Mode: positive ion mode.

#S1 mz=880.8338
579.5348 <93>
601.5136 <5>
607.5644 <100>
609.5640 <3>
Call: [M+NH4]+ of TG 52:0, C55H106O6 (rule-based lipid annotation).
Annotated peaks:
  607.5644 C39H75O4+
  579.5348 C37H71O4+

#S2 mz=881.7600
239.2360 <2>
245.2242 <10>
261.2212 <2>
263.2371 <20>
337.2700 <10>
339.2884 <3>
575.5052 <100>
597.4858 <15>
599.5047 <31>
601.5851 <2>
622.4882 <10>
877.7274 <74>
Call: Likely formula C57H100O6 ([M+H]+, ion C57H101O6+).
Annotated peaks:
  599.5047 C39H67O4+
  597.4858 C39H65O4+
  575.5052 C37H67O4+
  263.2371 C18H31O+

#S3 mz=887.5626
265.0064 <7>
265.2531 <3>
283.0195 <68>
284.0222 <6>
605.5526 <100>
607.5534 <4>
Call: Likely formula C45H85O13P ([M+Na]+, ion C45H85NaO13P+).
Annotated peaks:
  605.5526 C39H73O4+
  283.0195 C6H13NaO9P+

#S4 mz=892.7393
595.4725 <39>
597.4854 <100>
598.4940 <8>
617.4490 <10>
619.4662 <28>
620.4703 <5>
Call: Level 3: TG 54:8 | C57H94O6 | [M+NH4]+.
Annotated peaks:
  597.4854 C39H65O4+
  595.4725 C39H63O4+

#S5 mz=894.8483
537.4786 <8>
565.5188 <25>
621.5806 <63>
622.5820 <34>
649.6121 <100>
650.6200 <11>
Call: Likely formula C56H108O6 ([M+NH4]+, ion C56H112NO6+).
Annotated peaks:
  649.6121 C42H81O4+
  621.5806 C40H77O4+
  565.5188 C36H69O4+
